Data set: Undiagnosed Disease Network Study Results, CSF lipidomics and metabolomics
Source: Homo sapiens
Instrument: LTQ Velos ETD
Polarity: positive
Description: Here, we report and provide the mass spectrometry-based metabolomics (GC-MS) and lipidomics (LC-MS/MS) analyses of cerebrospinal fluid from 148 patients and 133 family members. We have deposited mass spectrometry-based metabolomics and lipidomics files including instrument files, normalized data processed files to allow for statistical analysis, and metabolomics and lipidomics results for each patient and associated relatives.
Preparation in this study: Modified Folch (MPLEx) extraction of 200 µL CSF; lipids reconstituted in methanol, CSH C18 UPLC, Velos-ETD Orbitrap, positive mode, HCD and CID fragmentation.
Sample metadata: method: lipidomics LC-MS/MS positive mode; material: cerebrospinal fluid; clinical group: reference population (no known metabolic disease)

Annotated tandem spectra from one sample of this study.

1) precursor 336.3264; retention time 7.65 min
95.086 ... 20 "C7H11+"
97.101 ... 14 "C7H13+"
109.101 ... 20 "C8H13+"
111.117 ... 8 "C8H15+"
114.092 ... 8 "C6H12NO+"
121.101 ... 10 "C9H13+"
123.117 ... 14 "C9H15+"
128.108 ... 8 "C7H14NO+"
133.101 ... 7 "C10H13+"
135.117 ... 11 "C10H15+"
137.133 ... 9 "C10H17+"
142.123 ... 7 "C8H16NO+"
147.117 ... 8 "C11H15+"
149.133 ... 8 "C11H17+"
151.149 ... 6 "C11H19+"
161.133 ... 8 "C12H17+"
163.149 ... 7 "C12H19+"
175.149 ... 7 "C13H19+"
240.233 ... 6 "C15H30NO+ loss of C7H12"
301.290 ... 59 "C22H37+ loss of H2O + NH3"
319.300 ... 100 "C22H39O+ loss of NH3"
336.327 ... 91 "C22H42NO+ (precursor)"
What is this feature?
The ion is C22H42NO+.

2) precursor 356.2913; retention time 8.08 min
104.071 ... 12 "C4H10NO2+"
128.082 ... 6 "C5H10N3O+"
146.093 ... 100 "C5H12N3O2+"
356.292 ... 72 "C19H38N3O3+ (precursor)"
Identity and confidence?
Ion C19H38N3O3+, likely [M+H]+ of C19H37N3O3; structure open.
Candidates for C19H37N3O3 [M+H]+, with the chance of each: 15% CCCCCCCCCCCCCC(=O)NC(=N)N(C)CC(=O)OC (in silico); 85% something else

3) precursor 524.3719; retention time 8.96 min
104.107 ... 43 "C5H14NO+"
184.074 ... 100 "C5H15NO4P+"
506.362 ... 14 "C26H53NO6P+ loss of H2O"
524.373 ... 27 "C26H55NO7P+ (precursor)"
Which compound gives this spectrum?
LPC 18:0, C26H54NO7P, [M+H]+; lysophosphatidylcholine by its class-specific fragments. The spectrum gives chain length, not branching or attachment site.

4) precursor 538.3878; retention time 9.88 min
104.107 ... 48 "C5H14NO+"
184.074 ... 100 "C5H15NO4P+"
520.377 ... 13 "C27H55NO6P+ loss of H2O"
538.389 ... 27 "C27H57NO7P+ (precursor)"
Annotation?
Level 3: LPC 19:0 | C27H56NO7P | [M+H]+. Branching and the place of the chain on the backbone are not determined.

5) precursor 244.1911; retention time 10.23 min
181.176 ... 11
198.194 ... 12
216.178 ... 8
227.164 ... 100 "C13H23O3+ loss of NH3"
Which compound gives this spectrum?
The ion is C13H26NO3+.

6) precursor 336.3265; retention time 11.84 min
95.086 ... 16 "C7H11+"
97.101 ... 12 "C7H13+"
109.101 ... 16 "C8H13+"
111.117 ... 8 "C8H15+"
114.092 ... 8 "C6H12NO+"
121.101 ... 9 "C9H13+"
123.117 ... 13 "C9H15+"
128.107 ... 8 "C7H14NO+"
135.117 ... 10 "C10H15+"
137.133 ... 8 "C10H17+"
142.123 ... 8 "C8H16NO+"
147.117 ... 6 "C11H15+"
149.133 ... 8 "C11H17+"
156.139 ... 6 "C9H18NO+"
161.133 ... 7 "C12H17+"
163.149 ... 6 "C12H19+"
170.155 ... 7 "C10H20NO+"
175.149 ... 6 "C13H19+"
184.170 ... 6 "C11H22NO+"
301.290 ... 51 "C22H37+ loss of H2O + NH3"
319.300 ... 100 "C22H39O+ loss of NH3"
336.327 ... 81 "C22H42NO+ (precursor)"
Which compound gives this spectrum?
The ion is C22H42NO+.

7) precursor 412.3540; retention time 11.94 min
104.071 ... 11 "C4H10NO2+"
128.082 ... 6 "C5H10N3O+"
146.093 ... 100 "C5H12N3O2+"
412.355 ... 84 "C23H46N3O3+ (precursor)"
Annotation?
Ion C23H46N3O3+, likely [M+H]+ of C23H45N3O3; structure open.
Candidates for C23H45N3O3 [M+H]+, with the chance of each: 13% CCCCCCCCCCCCCCCCCC(=O)NC(=N)N(C)CC(=O)OC (in silico); 3% CCCCCCCCCCCCCCCCCC(=O)N(CCCC(=O)O)C(=N)N (in silico); 84% something else

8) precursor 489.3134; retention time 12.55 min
321.126 ... 22 "C17H22O4P+"
377.189 ... 100 "C21H30O4P+"
433.252 ... 28 "C25H38O4P+ loss of C4H8"
What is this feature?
Ion C29H46O4P+, likely [M+H]+ of C29H45O4P; structure open.
Candidates for C29H45O4P [M+H]+, with the chance of each: 37% bis(2,4-ditert-butylphenyl) methyl phosphate, COP(=O)(Oc1ccc(C(C)(C)C)cc1C(C)(C)C)Oc1ccc(C(C)(C)C)cc1C(C)(C)C; 63% something else

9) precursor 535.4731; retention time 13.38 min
93.070 ... 5 "C7H9+"
95.086 ... 29 "C7H11+"
97.101 ... 16 "C7H13+"
107.086 ... 6 "C8H11+"
109.101 ... 32 "C8H13+"
111.081 ... 2 "C7H11O+"
111.117 ... 9 "C8H15+"
121.101 ... 22 "C9H13+"
123.117 ... 14 "C9H15+"
135.117 ... 20 "C10H15+"
137.133 ... 4 "C10H17+"
139.112 ... 2 "C9H15O+"
149.133 ... 7 "C11H17+"
151.148 ... 2 "C11H19+"
153.128 ... 2 "C10H17O+"
191.180 ... 12 "C14H23+"
209.191 ... 22 "C14H25O+"
235.243 ... 2 "C17H31+"
253.253 ... 10 "C17H33O+"
423.210 ... 6
479.274 ... 1
535.473 ... 100 "C34H63O4+ (precursor)"
Best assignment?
The ion is C34H63O4+. Likely class: Glycerolipids.

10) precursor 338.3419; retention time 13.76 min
95.086 ... 11
97.101 ... 16 "C7H13+"
100.076 ... 6
109.101 ... 10 "C8H13+"
111.081 ... 6
111.117 ... 12 "C8H15+"
114.091 ... 12 "C6H12NO+"
121.101 ... 8 "C9H13+"
123.117 ... 7 "C9H15+"
125.096 ... 6
128.107 ... 10 "C7H14NO+"
135.117 ... 12 "C10H15+"
139.112 ... 6 "C9H15O+"
142.123 ... 7 "C8H16NO+"
149.133 ... 13 "C11H17+"
156.139 ... 7 "C9H18NO+"
163.148 ... 8 "C12H19+"
170.154 ... 6 "C10H20NO+"
184.170 ... 6 "C11H22NO+"
303.306 ... 37 "C22H39+ loss of H2O + NH3"
321.316 ... 37 "C22H41O+ loss of NH3"
338.343 ... 100 "C22H44NO+ (precursor)"
What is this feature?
[M+H]+ of FA 22:1 amide, C22H43NO; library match, given at the level the spectrum supports. The chain is known only by its carbons and double bonds.

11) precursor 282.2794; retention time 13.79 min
95.086 ... 11 "C7H11+"
97.101 ... 18 "C7H13+"
100.076 ... 8 "C5H10NO+"
109.101 ... 11 "C8H13+"
111.081 ... 6 "C7H11O+"
111.117 ... 13 "C8H15+"
114.091 ... 13 "C6H12NO+"
121.101 ... 9 "C9H13+"
123.117 ... 6 "C9H15+"
125.096 ... 8 "C8H13O+"
128.107 ... 10 "C7H14NO+"
135.117 ... 14 "C10H15+"
139.112 ... 6 "C9H15O+"
142.123 ... 8 "C8H16NO+"
149.133 ... 14 "C11H17+"
156.139 ... 6 "C9H18NO+"
163.148 ... 10
177.164 ... 7
198.186 ... 6 "C12H24NO+ loss of C6H12"
247.243 ... 36 "C18H31+ loss of H2O + NH3"
265.253 ... 30 "C18H33O+ loss of NH3"
282.280 ... 100 "C18H36NO+ (precursor)"
What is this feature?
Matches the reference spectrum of FA 18:1 amide: C18H35NO, ion [M+H]+. Double-bond position and branching are not determined.

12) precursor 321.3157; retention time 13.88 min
95.085 ... 9 "C7H11+"
97.065 ... 1 "C6H9O+"
97.101 ... 11 "C7H13+"
107.086 ... 1 "C8H11+"
109.101 ... 8 "C8H13+"
111.081 ... 2 "C7H11O+"
111.117 ... 7 "C8H15+"
121.101 ... 4 "C9H13+"
123.117 ... 6 "C9H15+"
125.096 ... 1 "C8H13O+"
125.133 ... 3 "C9H17+"
135.117 ... 6 "C10H15+"
137.133 ... 3 "C10H17+"
149.133 ... 5 "C11H17+"
151.148 ... 1 "C11H19+"
163.149 ... 2 "C12H19+"
177.164 ... 2 "C13H21+"
205.196 ... 1 "C15H25+"
207.211 ... 1 "C15H27+"
233.227 ... 1 "C17H29+ loss of C5H12O"
303.305 ... 20 "C22H39+ loss of H2O"
321.316 ... 100 "C22H41O+ (precursor)"
Annotation?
Level 3: related to the [M+H-H2O]+ ion of Lactobacillic acid, CCCCCCC1CC1CCCCCCCCCC(=O)O, with +C3H6 (+42.0470 Da). That gives C22H41O+.

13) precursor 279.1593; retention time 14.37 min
149.024 ... 100 "C8H5O3+"
279.157 ... 7 "C16H23O4+ (precursor)"
Best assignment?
Ion C16H23O4+, likely [M+H]+ of C16H22O4; structure open. Likely class: Benzene and substituted derivatives.
Candidates for C16H22O4 [M+H]+, with the chance of each: 30% Diisobutyl phthalate, CC(C)COC(=O)c1ccccc1C(=O)OCC(C)C; 7% Octyl hydrogen phthalate, CCCCCCCCOC(=O)c1ccccc1C(=O)O; 7% Dibutyl phthalate, CCCCOC(=O)c1ccccc1C(=O)OCCCC; 56% something else

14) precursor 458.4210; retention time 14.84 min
156.139 ... 13 "C9H18NO+"
174.149 ... 71 "C9H20NO2+"
325.311 ... 71 "C21H41O2+"
440.411 ... 6 "C27H54NO3+ loss of H2O"
458.421 ... 100 "C27H56NO4+ (precursor)"
Which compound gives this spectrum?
Ion C27H56NO4+, likely [M+H]+ of C27H55NO4; structure open. Likely class: Fatty Acyls.
Candidates for C27H55NO4 [M+H]+, with the chance of each: 10% CCCCCCCCCCCCCCCCCC(=O)OC(C)CN(CC(C)O)CC(C)O (in silico); 90% something else

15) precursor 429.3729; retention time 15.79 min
149.096 ... 6 "C10H13O+"
163.112 ... 18 "C11H15O+"
165.091 ... 100 "C10H13O2+"
175.112 ... 5 "C12H15O+"
177.091 ... 9 "C11H13O2+"
191.107 ... 10 "C12H15O2+"
205.123 ... 14 "C13H17O2+"
219.138 ... 12 "C14H19O2+"
233.154 ... 6 "C15H21O2+"
275.201 ... 4 "C18H27O2+"
289.217 ... 5 "C19H29O2+"
303.232 ... 4 "C20H31O2+"
401.342 ... 5 "C27H45O2+ loss of C2H4"
429.373 ... 54 "C29H49O2+ (precursor)"
What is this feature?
The ion is C29H49O2+.

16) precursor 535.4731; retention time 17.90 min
93.070 ... 11 "C7H9+"
95.086 ... 46 "C7H11+"
97.101 ... 22 "C7H13+"
99.081 ... 3 "C6H11O+"
107.086 ... 9 "C8H11+"
109.101 ... 57 "C8H13+"
111.081 ... 4 "C7H11O+"
111.117 ... 16 "C8H15+"
121.101 ... 41 "C9H13+"
123.117 ... 21 "C9H15+"
135.117 ... 29 "C10H15+"
137.133 ... 8 "C10H17+"
149.133 ... 11 "C11H17+"
153.128 ... 2 "C10H17O+"
191.180 ... 15 "C14H23+"
209.191 ... 30 "C14H25O+"
253.253 ... 11 "C17H33O+"
535.474 ... 100 "C34H63O4+ (precursor)"
What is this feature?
The ion is C34H63O4+.

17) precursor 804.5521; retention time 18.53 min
146.982 ... 44 "C2H5NaO4P+"
313.275 ... 9 "C19H37O3+"
489.240 ... 5 "C25H39NaO6P+"
599.506 ... 16 "C39H67O4+"
621.487 ... 100
622.490 ... 4
745.480 ... 13 "C41H71NaO8P+ loss of C3H9N"
Best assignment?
Ion C44H80NNaO8P+, likely [M+Na]+ of C44H80NO8P; structure open.

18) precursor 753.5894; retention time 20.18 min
146.982 ... 12 "C2H5NaO4P+"
570.523 ... 100 "C36H69NNaO2+"
694.517 ... 43 "C38H74NNaO6P+ loss of C3H9N"
Annotation?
Lipid SM 36:1;O2 (C41H83N2O6P, [M+Na]+); chains and positions are not fixed.

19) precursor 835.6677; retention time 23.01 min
146.982 ... 12 "C2H5NaO4P+"
652.602 ... 100
653.606 ... 21
776.594 ... 38 "C44H84NNaO6P+ loss of C3H9N"
777.599 ... 9
Best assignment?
Lipid SM 42:2;O2 (C47H93N2O6P, [M+Na]+); chains and positions are not fixed.

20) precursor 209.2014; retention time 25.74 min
100.112 ... 17 "C6H14N+"
124.112 ... 1 "C8H14N+ loss of C5H11N"
139.123 ... 6 "C8H15N2+ loss of C5H10"
152.144 ... 1 "C10H18N+ loss of C3H7N"
153.139 ... 2 "C9H17N2+ loss of C4H8"
166.160 ... 1 "C11H20N+ loss of C2H5N"
182.191 ... 9 "C12H24N+ loss of HCN"
209.202 ... 100 "C13H25N2+ (precursor)"
Identity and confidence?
Ion C13H25N2+, likely [M+H]+ of C13H24N2; structure open.
